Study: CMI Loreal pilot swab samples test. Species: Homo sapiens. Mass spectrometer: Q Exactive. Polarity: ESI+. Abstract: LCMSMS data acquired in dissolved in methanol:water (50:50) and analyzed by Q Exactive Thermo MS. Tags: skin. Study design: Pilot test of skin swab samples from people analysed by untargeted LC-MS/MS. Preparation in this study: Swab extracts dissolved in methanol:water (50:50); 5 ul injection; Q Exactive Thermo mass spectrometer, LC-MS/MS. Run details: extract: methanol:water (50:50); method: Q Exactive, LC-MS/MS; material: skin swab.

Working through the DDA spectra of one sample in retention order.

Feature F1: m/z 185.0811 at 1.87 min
Masse 84.9597, Int. 14
Masse 109.0649, Int. 11 (C7H9O+ loss of C2H4O3)
Masse 125.0600, Int. 43 (C7H9O2+ loss of C2H4O2)
Masse 127.0392, Int. 40 (C6H7O3+ loss of C3H6O)
Masse 141.0549, Int. 17 (C7H9O3+ loss of C2H4O)
Masse 151.0755, Int. 12
Masse 153.0547, Int. 100 (C8H9O3+ loss of CH4O)
Masse 154.0626, Int. 25 (C8H10O3+•)
Masse 155.0340, Int. 92 (C7H7O4+ loss of C2H6)
Masse 185.0811, Int. 39 (precursor)
Assignment: Likely formula C9H12O4 ([M+H]+, ion C9H13O4+).
Ranked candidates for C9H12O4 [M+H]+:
  3,4,5-Trimethoxyphenol, COc1cc(O)cc(OC)c1OC, p=26%
  2,4,5-trimethoxyphenol, COc1cc(OC)c(OC)cc1O, p=14%
  2,4,6-Trimethoxyphenol, COc1cc(OC)c(O)c(OC)c1, p=3%
  not listed, p=57%

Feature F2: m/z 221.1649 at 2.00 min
Masse 87.0442, Int. 36
Masse 90.9767, Int. 45
Masse 108.0808, Int. 62 (C7H10N+)
Masse 110.0966, Int. 18 (C7H12N+)
Masse 126.0916, Int. 46 (C7H12NO+ loss of C6H9N)
Masse 134.0967, Int. 52 (C9H12N+ loss of C4H9NO)
Masse 136.1125, Int. 100 (C9H14N+ loss of C4H7NO)
Masse 139.0757, Int. 25
Masse 203.1545, Int. 66 (C13H19N2+ loss of H2O)
Masse 221.1647, Int. 47 (precursor)
Assignment: Likely formula C13H20N2O ([M+H]+, ion C13H21N2O+).

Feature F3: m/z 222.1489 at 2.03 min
Masse 87.0441, Int. 50 (C4H7O2+)
Masse 108.0809, Int. 17 (C7H10N+)
Masse 113.9639, Int. 21
Masse 126.0917, Int. 17 (C7H12NO+ loss of C6H8O)
Masse 134.0967, Int. 20 (C9H12N+ loss of C4H8O2)
Masse 136.1124, Int. 100 (C9H14N+ loss of C4H6O2)
Masse 141.9588, Int. 28
Masse 155.9751, Int. 25
Masse 177.9568, Int. 16
Masse 222.1490, Int. 99 (precursor)
Assignment: The ion is C13H20NO2+.

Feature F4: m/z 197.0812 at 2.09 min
Masse 73.0287, Int. 29 (C3H5O2+)
Masse 95.0492, Int. 10 (C6H7O+)
Masse 125.0600, Int. 31 (C7H9O2+ loss of C3H4O2)
Masse 135.0806, Int. 6 (C9H11O+ loss of CH2O3)
Masse 151.0391, Int. 100 (C8H7O3+ loss of C2H6O)
Masse 152.0424, Int. 9
Masse 163.0753, Int. 6
Masse 179.0705, Int. 34 (C10H11O3+ loss of H2O)
Masse 181.0862, Int. 11
Masse 197.0813, Int. 13 (precursor)
Assignment: The ion is C10H13O4+. Likely class: Organooxygen compounds.

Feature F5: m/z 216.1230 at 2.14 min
Masse 95.0492, Int. 14 (C6H7O+)
Masse 99.0441, Int. 12 (C5H7O2+)
Masse 111.0806, Int. 10 (C7H11O+)
Masse 135.0806, Int. 12 (C9H11O+ loss of CH7NO3)
Masse 139.0757, Int. 14 (C8H11O2+ loss of C2H7NO2)
Masse 163.0752, Int. 15 (C10H11O2+ loss of 2 H2O + NH3)
Masse 181.0860, Int. 100 (C10H13O3+ loss of H2O + NH3)
Masse 182.0894, Int. 12
Masse 183.1018, Int. 8
Masse 199.0968, Int. 22 (C10H15O4+ loss of NH3)
Assignment: Likely formula C10H14O4 ([M+NH4]+, ion C10H18NO4+).
Ranked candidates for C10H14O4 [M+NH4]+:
  1-(2-methyl-5-oxooxolan-2-yl)pentane-1,4-dione, CC(=O)CCC(=O)C1(C)CCC(=O)O1, p=16%
  5-methyl-5-[(5-oxooxolan-2-yl)methyl]oxolan-2-one, CC1(CC2CCC(=O)O2)CCC(=O)O1, p=3%
  not listed, p=81%
